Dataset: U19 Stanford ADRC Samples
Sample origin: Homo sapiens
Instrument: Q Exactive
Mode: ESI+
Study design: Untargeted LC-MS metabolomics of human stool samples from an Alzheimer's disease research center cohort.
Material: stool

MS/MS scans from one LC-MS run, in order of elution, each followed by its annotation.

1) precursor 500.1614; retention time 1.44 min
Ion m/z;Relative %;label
50.076;5;
69.034;13;C4H5O+
77.036;6;
81.034;26;C5H5O+
83.950;7;
85.029;12;C4H5O2+
88.039;12;
90.977;7;
97.028;13;C5H5O2+
99.044;7;C5H7O2+
109.029;33;C6H5O2+
127.039;100;C6H7O3+
129.014;6;
145.050;16;C6H9O4+
169.050;24;C8H9O4+
187.060;38;C8H11O5+
193.913;6;
205.071;30;C8H13O6+
215.055;10;C9H11O6+
246.823;6;
247.733;7;
268.103;7;C9H18NO8+
404.166;7;
466.860;8;
Call: Best ion formula, uncertain: C18H30NO15+.

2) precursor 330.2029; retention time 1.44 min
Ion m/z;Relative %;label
54.082;5;
70.066;19;C4H8N+
83.908;6;
86.097;24;C5H12N+
87.899;7;
88.950;6;
91.891;11;
101.071;10;C4H9N2O+
104.862;7;
116.071;69;C5H10NO2+
124.071;6;
149.060;100;C9H9O2+
187.144;89;C9H19N2O2+
198.096;7;
215.139;14;C10H19N2O3+
249.205;7;
Call: C15H28N3O5+; most likely C15H27N3O5 as [M+H]+. No structure assigned. Class: Carboxylic acids and derivatives.
Possible structures for C15H27N3O5 [M+H]+ (probability): Thr-Ile-Pro, CCC(C)C(NC(=O)C(N)C(C)O)C(=O)N1CCCC1C(=O)O, p=0.08; Thr-Leu-Pro, CC(C)CC(NC(=O)C(N)C(C)O)C(=O)N1CCCC1C(=O)O, p=0.04; something else, p=0.88

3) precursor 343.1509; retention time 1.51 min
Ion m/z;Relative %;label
70.066;7;C4H8N+
86.097;11;C5H12N+
89.060;10;C4H9O2+
105.034;11;C7H5O+
139.895;5;
148.113;9;C10H14N+
163.075;35;C10H11O2+
176.107;7;C11H14NO+
193.114;6;
200.140;12;
218.118;6;C13H16NO2+
219.113;18;C12H15N2O2+
220.097;37;C12H14NO3+
220.106;5;
228.136;6;
238.108;18;C12H16NO4+
240.123;13;C12H18NO4+
262.108;32;C14H16NO4+ loss of CH7NO3
265.119;25;C13H17N2O4+ loss of C2H6O3
266.102;100;C13H16NO5+ loss of C2H7NO2
267.107;14;
280.119;14;C14H18NO5+ loss of CH5NO2
283.130;21;C13H19N2O5+ loss of C2H4O2
290.102;28;C15H16NO5+ loss of 2 H2O + NH3
291.108;6;
307.129;6;C15H19N2O5+ loss of 2 H2O
308.113;56;C15H18NO6+ loss of H2O + NH3
309.117;10;
Call: Composition C15H23N2O7+; not identified further.

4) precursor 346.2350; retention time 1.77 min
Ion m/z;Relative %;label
80.948;2;
86.097;100;C5H12N+
87.100;6;
116.071;2;
120.066;2;
199.181;42;C11H23N2O+
200.185;5;
215.139;9;C10H19N2O3+
227.175;17;C12H23N2O2+
233.149;4;
288.084;2;
294.907;2;
328.224;6;C16H30N3O4+ loss of H2O
Call: C16H32N3O5+; most likely C16H31N3O5 as [M+H]+. No structure assigned. Class: Polypeptides.

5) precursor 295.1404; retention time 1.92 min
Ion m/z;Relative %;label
90.977;4;
120.081;3;
141.066;4;C6H9N2O2+
176.071;3;
260.103;48;C13H14N3O3+ loss of H2O + NH3
261.107;7;
278.114;100;C13H16N3O4+ loss of NH3
279.117;15;
Call: C13H19N4O4+; most likely C13H15N3O4 as [M+NH4]+. No structure assigned.

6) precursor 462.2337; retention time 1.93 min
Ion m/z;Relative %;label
72.081;9;
86.097;14;
92.931;5;
95.049;6;C6H7O+
102.055;5;
127.039;5;C6H7O3+
135.081;12;C9H11O+
159.080;7;C11H11O+
165.091;5;C10H13O2+
175.075;13;C11H11O2+
175.112;7;C12H15O+
176.060;4;
187.112;7;C13H15O+
194.810;5;
201.128;7;C14H17O+
203.107;10;C13H15O2+
217.122;8;C14H17O2+
229.123;6;C15H17O2+
243.134;13;
247.133;27;C15H19O3+
265.144;100;C15H21O4+
266.147;21;
307.339;5;
372.675;5;
418.673;5;
459.719;5;
Call: C21H36NO10+; most likely C21H32O10 as [M+NH4]+. No structure assigned. Class: Prenol lipids.
Possible structures for C21H32O10 [M+NH4]+ (probability): dihydrophaseic acid 4-O-glucoside, CC(C=CC1(O)C2(C)COC1(C)CC(OC1OC(CO)C(O)C(O)C1O)C2)=CC(=O)O, p=0.42; CC1C2(OC3OC(CO)C(O)C(O)C3O)CC34CC(=O)OC3(CC(O)C4C)C1(C)CO2, p=0.11; something else, p=0.47

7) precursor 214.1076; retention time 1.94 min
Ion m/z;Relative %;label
72.081;3;
93.070;5;C7H9+
95.049;21;C6H7O+
95.086;6;C7H11+
97.065;4;
99.044;20;C5H7O2+
109.101;2;
111.081;3;
119.086;5;C9H11+ loss of CH5NO4
123.081;9;C8H11O+ loss of C2H5NO3
125.060;5;C7H9O2+ loss of C3H7NO2
125.096;2;
127.075;5;C7H11O2+ loss of C3H5NO2
135.081;4;
137.096;5;C9H13O+ loss of CH3NO3
139.076;3;
141.055;100;C7H9O3+ loss of C3H7NO
141.091;5;C8H13O2+ loss of C2H3NO2
142.058;8;
147.080;2;
153.091;3;
155.107;9;C9H15O2+ loss of CHNO2
163.076;2;
165.091;21;
181.086;7;
183.102;79;
199.097;7;
Call: Composition C10H16NO4+; not identified further.

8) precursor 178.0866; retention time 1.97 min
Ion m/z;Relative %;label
55.018;2;C3H3O+
58.066;9;C3H8N+
73.029;10;C3H5O2+
79.054;3;C6H7+ loss of C4H5NO2
81.070;4;C6H9+ loss of C4H3NO2
88.022;2;
89.060;3;
91.054;5;C7H7+ loss of C3H5NO2
91.892;3;
95.049;2;C6H7O+ loss of C4H5NO
99.081;3;
105.070;4;C8H9+ loss of C2H3NO2
119.049;28;C8H7O+ loss of C2H5NO
121.065;4;C8H9O+ loss of C2H3NO
127.039;2;
131.975;5;
132.081;6;C9H10N+ loss of CH2O2
133.101;6;
134.097;12;C9H12N+ loss of CO2
135.081;4;C9H11O+ loss of HNCO
136.076;3;C8H10NO+ loss of C2H2O
137.060;2;C8H9O2+ loss of C2H3N
147.045;3;C9H7O2+ loss of CH5N
160.076;54;C10H10NO+ loss of H2O
161.060;2;
161.079;5;
161.096;2;
178.087;100;precursor
Call: Composition C10H12NO2+; not identified further.

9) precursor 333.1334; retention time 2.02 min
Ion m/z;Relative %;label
83.061;3;
130.066;4;
137.060;92;C8H9O2+
138.063;8;
149.060;12;C9H9O2+
167.070;100;C9H11O3+
168.074;8;
188.071;4;
264.018;3;
270.124;2;
282.029;2;
288.099;2;
315.146;7;
Call: Composition C18H21O6+; not identified further.

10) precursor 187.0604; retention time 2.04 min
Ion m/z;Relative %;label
55.935;5;
71.050;4;
74.024;8;
81.070;16;C6H9+
85.065;4;
95.086;9;
99.081;9;C6H11O+ loss of C2O4
107.086;6;
109.029;7;C6H5O2+ loss of C2H6O3
109.065;14;C7H9O+ loss of CH2O4
111.044;5;C6H7O2+ loss of C2H4O3
111.081;8;
123.081;16;
123.117;4;
125.096;7;
127.039;46;C6H7O3+ loss of C2H4O2
127.076;8;
128.951;4;
141.055;17;C7H9O3+ loss of CH2O2
141.091;5;
151.076;12;
153.091;5;
155.034;100;C7H7O4+ loss of CH4O
156.037;7;
163.940;4;
169.086;8;
170.060;17;
187.061;6;precursor
Call: C8H11O5+; most likely C8H10O5 as [M+H]+. No structure assigned.
Possible structures for C8H10O5 [M+H]+ (probability): methyl 2-(3-methoxy-5-oxo-2H-furan-2-yl)acetate, COC(=O)CC1OC(=O)C=C1OC, p=0.14; methyl 4-methoxy-2-methyl-5-oxo-2H-furan-3-carboxylate, COC(=O)C1=C(OC)C(=O)OC1C, p=0.03; something else, p=0.83

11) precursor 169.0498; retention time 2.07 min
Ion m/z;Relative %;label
81.034;7;C5H5O+ loss of C3H4O3
81.070;16;C6H9+ loss of C2O4
88.953;3;
89.060;3;
93.070;3;
95.049;3;
95.086;6;
107.086;6;
109.029;31;C6H5O2+ loss of C2H4O2
109.065;39;
111.008;4;C5H3O3+ loss of C3H6O
111.044;15;C6H7O2+ loss of C2H2O2
111.081;3;
123.081;15;
125.096;3;
126.031;19;C6H6O3+•
127.039;11;C6H7O3+ loss of C2H2O
127.076;3;
128.020;6;
141.055;100;C7H9O3+ loss of CO
142.058;7;
146.030;4;
151.075;6;
151.087;3;
152.071;3;
154.026;5;
155.034;50;C7H7O4+ loss of CH2
169.050;54;precursor
Call: C8H9O4+; most likely C8H8O4 as [M+H]+. No structure assigned.
Possible structures for C8H8O4 [M+H]+ (probability): 2,6-Dimethoxyquinone, COC1=CC(=O)C=C(OC)C1=O, p=0.25; 2,5-Dimethoxy-1,4-benzoquinone, COC1=CC(=O)C(OC)=CC1=O, p=0.19; 2,3-Dimethoxy-1,4-benzoquinone, COC1=C(OC)C(=O)C=CC1=O, p=0.07; 4,5-dimethoxycyclohexa-3,5-diene-1,2-dione, COC1=CC(=O)C(=O)C=C1OC, p=0.04; 3,5-dimethoxycyclohexa-3,5-diene-1,2-dione, COC1=CC(=O)C(=O)C(OC)=C1, p=0.03; something else, p=0.42

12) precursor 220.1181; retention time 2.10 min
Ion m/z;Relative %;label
58.066;14;
79.054;3;
81.070;2;
90.977;5;
91.054;3;
93.070;11;C7H9+
95.086;3;
107.086;2;
111.081;11;C7H11O+
119.049;13;C8H7O+
121.065;3;
121.101;5;
125.096;3;
135.044;3;
139.076;100;C8H11O2+ loss of CH7NO3
140.079;12;
146.097;5;
155.107;4;
157.086;2;
163.039;5;
167.070;92;C9H11O3+ loss of 2 H2O + NH3
167.107;4;
168.074;11;
178.123;10;
184.105;5;
185.081;14;C9H13O4+ loss of H2O + NH3
185.117;4;
203.128;3;
Call: C9H18NO5+; most likely C9H14O5 as [M+NH4]+. No structure assigned.
Possible structures for C9H14O5 [M+NH4]+ (probability): 4-oxononanedioic acid, O=C(O)CCCCC(=O)CCC(=O)O, p=0.10; 5-oxononanedioic acid, O=C(O)CCCC(=O)CCCC(=O)O, p=0.05; something else, p=0.85

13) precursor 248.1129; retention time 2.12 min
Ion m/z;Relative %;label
81.070;13;C6H9+
86.097;32;
87.100;12;
95.049;72;C6H7O+
95.086;12;C7H11+
96.053;42;
97.065;9;C6H9O+
99.044;35;C5H7O2+
100.048;18;
109.065;15;C7H9O+
111.044;24;C6H7O2+
121.101;13;C9H13+
125.060;18;C7H9O2+
135.044;12;C8H7O2+
137.060;10;C8H9O2+
149.096;8;
152.115;9;
153.055;27;C8H9O3+ loss of C2H9NO3
153.091;48;C9H13O2+ loss of CH5NO4
154.095;72;
167.107;12;
171.065;100;C8H11O4+ loss of C2H7NO2
195.102;27;
212.136;31;
213.113;33;
224.927;10;
231.087;20;C10H15O6+ loss of NH3
231.113;11;
Call: Composition C10H18NO6+; not identified further.

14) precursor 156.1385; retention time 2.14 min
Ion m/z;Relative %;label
55.055;17;C4H7+
56.050;18;C3H6N+
67.055;5;C5H7+ loss of C4H11NO
69.070;57;C5H9+ loss of C4H9NO
70.065;12;C4H8N+ loss of C5H10O
71.049;9;C4H7O+ loss of C5H11N
72.045;15;C3H6NO+ loss of C6H12
78.997;6;
79.054;5;C6H7+ loss of C3H11NO
93.070;14;C7H9+ loss of C2H9NO
95.086;29;C7H11+ loss of C2H7NO
97.008;14;
97.065;74;C6H9O+ loss of C3H9N
97.101;12;C7H13+ loss of C2H5NO
99.044;6;
106.992;34;
111.081;13;C7H11O+ loss of C2H7N
111.969;9;
112.076;10;C6H10NO+ loss of C3H8
112.112;80;C7H14N+ loss of C2H4O
121.101;12;C9H13+ loss of H2O + NH3
125.003;38;
128.144;100;C8H18N+ loss of CO
129.147;7;
138.128;5;C9H16N+ loss of H2O
139.076;11;
140.107;5;C8H14NO+ loss of CH4
156.138;52;precursor
Call: Composition C9H18NO+; not identified further.

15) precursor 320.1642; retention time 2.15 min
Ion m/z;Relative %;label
56.050;3;
69.070;2;
70.065;2;
75.056;14;C2H7N2O+
86.097;24;C5H12N+
99.044;2;
104.053;13;C4H10NS+
109.065;3;
121.102;2;
133.032;13;C5H9O2S+
143.118;100;C7H15N2O+
144.121;7;
150.059;35;C5H12NO2S+
151.062;2;
159.113;10;C7H15N2O2+
160.116;10;C8H18NS+
171.113;16;C8H15N2O2+
187.108;3;
188.111;3;
209.118;2;
249.149;5;
267.159;2;
Call: C13H26N3O4S+; most likely C13H25N3O4S as [M+H]+. No structure assigned.
Possible structures for C13H25N3O4S [M+H]+ (probability): Gly-Ile-Met, CCC(C)C(NC(=O)CN)C(=O)NC(CCSC)C(=O)O, p=0.17; something else, p=0.83

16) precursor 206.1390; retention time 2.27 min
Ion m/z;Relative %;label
81.070;9;C6H9+
84.960;18;
95.086;11;C7H11+
96.089;6;
99.044;8;C5H7O2+
107.086;19;C8H11+ loss of CH9NO4
112.112;8;
123.081;25;C8H11O+ loss of CH9NO3
124.084;22;
125.096;14;C8H13O+ loss of CH7NO3
127.039;8;
128.144;8;
130.123;8;
143.107;99;C8H15O2+ loss of CH5NO2
143.997;7;
144.110;9;
147.081;6;
149.096;41;
151.075;20;
152.079;18;
153.091;11;C9H13O2+ loss of 2 H2O + NH3
156.139;23;
162.055;18;
170.089;14;
171.102;100;C9H15O3+ loss of H2O + NH3
172.105;12;
188.100;14;
189.128;7;
Call: C9H20NO4+; most likely C9H16O4 as [M+NH4]+. No structure assigned.

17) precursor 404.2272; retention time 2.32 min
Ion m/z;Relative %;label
70.065;4;
72.081;13;
73.029;5;C3H5O2+
81.070;4;
84.081;4;
85.029;52;C4H5O2+
86.096;10;
87.044;80;C4H7O2+
88.048;6;
89.060;17;C4H9O2+
95.085;4;C7H11+
109.101;11;C8H13+
113.060;7;C6H9O2+
121.101;4;
123.117;100;C9H15+
124.121;7;
125.060;6;C7H9O2+
129.055;5;C6H9O3+
131.071;10;C6H11O3+
133.086;11;C6H13O3+
145.101;5;C11H13+
147.117;9;C11H15+
149.096;8;C10H13O+
175.097;6;C8H15O4+
189.128;19;C13H17O+
207.138;53;C13H19O2+
208.142;7;
225.148;9;C13H21O3+
Call: C19H34NO8+; most likely C19H30O8 as [M+NH4]+. No structure assigned. Class: Prenol lipids.
Possible structures for C19H30O8 [M+NH4]+ (probability): CC(=O)C=C(O)C1=C(C)CC(OC2OC(CO)C(O)C(O)C2O)CC1(C)C, p=0.23; CC(=O)C=CC12OC1(C)CC(OC1OC(CO)C(O)C(O)C1O)CC2(C)C, p=0.08; Sonchuionoside C, CC(=O)C=CC1=C(C)C(O)C(OC2OC(CO)C(O)C(O)C2O)CC1(C)C, p=0.06; Citroside A, CC(=O)C=C=C1C(C)(C)CC(O)CC1(C)OC1OC(CO)C(O)C(O)C1O, p=0.04; something else, p=0.59

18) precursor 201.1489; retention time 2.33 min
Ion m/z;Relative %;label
67.055;12;C5H7+
71.049;61;C4H7O+
73.065;42;C4H9O+
81.070;23;C6H9+
85.065;17;C5H9O+
86.097;12;
93.070;33;C7H9+
95.086;63;C7H11+
97.065;100;C6H9O+
99.044;36;C5H7O2+
99.081;66;C6H11O+
105.070;15;C8H9+ loss of C3H12O3
107.086;11;C8H11+ loss of C3H10O3
123.081;21;C8H11O+ loss of C3H10O2
131.975;21;
137.096;12;C9H13O+ loss of C2H8O2
137.133;17;C10H17+ loss of CH2O2 + H2O
139.076;15;C8H11O2+ loss of C3H10O
147.117;13;C11H15+ loss of 3 H2O
153.128;18;C10H17O+ loss of CH4O2
159.969;14;
165.091;18;
165.128;14;C11H17O+ loss of 2 H2O
167.071;12;
183.102;21;
183.138;54;C11H19O2+ loss of H2O
184.134;20;
185.081;11;
Call: Formula only (level 4): ion C11H21O3+; adduct uncertain.

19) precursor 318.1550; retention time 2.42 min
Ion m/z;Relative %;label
68.050;12;C4H6N+
71.086;5;C5H11+
84.045;28;C4H6NO+
99.044;11;C5H7O2+
110.060;7;C6H8NO+
112.039;16;C5H6NO2+
114.055;23;C5H8NO2+
116.071;11;C5H10NO2+
128.071;10;C6H10NO2+
140.035;8;C6H6NO3+
152.071;8;C8H10NO2+
156.066;28;C7H10NO3+
158.045;100;C6H8NO4+
159.049;6;
166.087;9;C9H12NO2+
174.076;12;C7H12NO4+
183.102;6;C10H15O3+
186.040;69;C7H8NO5+
204.051;80;C7H10NO6+
205.054;8;
209.117;7;C12H17O3+
219.138;5;
247.133;5;
265.144;9;
267.159;7;
272.149;20;C13H22NO5+ loss of CH2O2
283.155;11;
318.155;16;precursor
Call: Composition C14H24NO7+; not identified further.

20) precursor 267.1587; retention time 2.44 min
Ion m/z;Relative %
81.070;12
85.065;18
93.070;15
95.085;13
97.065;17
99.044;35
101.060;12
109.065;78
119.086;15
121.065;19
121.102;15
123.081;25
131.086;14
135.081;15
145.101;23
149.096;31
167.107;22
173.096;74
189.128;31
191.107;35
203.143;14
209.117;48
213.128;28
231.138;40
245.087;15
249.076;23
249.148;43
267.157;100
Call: No confident match or formula.

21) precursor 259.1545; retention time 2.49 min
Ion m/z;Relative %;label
86.060;30;
93.070;22;C7H9+
95.086;32;C7H11+
97.065;82;C6H9O+
99.044;43;C5H7O2+
101.060;34;C5H9O2+
111.081;53;C7H11O+
112.084;22;
119.086;33;C9H11+
123.081;32;C8H11O+
127.076;25;C7H11O2+
139.076;48;C8H11O2+
145.101;24;C11H13+
159.117;22;C12H15+
161.096;43;C11H13O+ loss of C2H10O4
163.112;33;C11H15O+ loss of C2H8O4
165.091;25;C10H13O2+ loss of C3H10O3
167.107;23;C10H15O2+ loss of C3H8O3
177.128;38;C12H17O+ loss of CH6O4
179.107;28;C11H15O2+ loss of C2H8O3
187.112;25;C13H15O+ loss of H8O4
189.091;50;C12H13O2+ loss of CH10O3
205.123;80;C13H17O2+ loss of 3 H2O
207.102;57;C12H15O3+ loss of CH8O2
223.133;100;C13H19O3+ loss of 2 H2O
225.112;59;C12H17O4+ loss of CH6O
241.144;40;C13H21O4+ loss of H2O
243.123;70;C12H19O5+ loss of CH4
Call: Composition C13H23O5+; not identified further.

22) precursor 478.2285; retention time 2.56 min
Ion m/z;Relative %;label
57.034;7;C3H5O+
69.034;35;C4H5O+
85.029;36;C4H5O2+
86.097;7;
87.044;46;C4H7O2+
89.060;7;C4H9O2+
97.029;77;C5H5O2+
107.049;75;C7H7O+
108.053;5;
115.039;100;C5H7O3+
116.043;7;
127.039;11;C6H7O3+
131.050;9;C9H7O+
133.050;68;C5H9O4+
145.050;12;C6H9O4+
149.060;34;C9H9O2+
149.096;34;C10H13O+
150.076;19;C5H12NO4+
173.060;10;C11H9O2+
173.096;19;C12H13O+
185.097;7;C13H13O+
191.107;12;C12H15O2+
197.097;5;C14H13O+
203.071;13;C12H11O3+
215.107;9;C14H15O2+
233.117;5;C14H17O3+
245.117;10;C15H17O3+
251.126;8;
Call: Composition C21H36NO11+; not identified further. Class: Fatty Acyls.
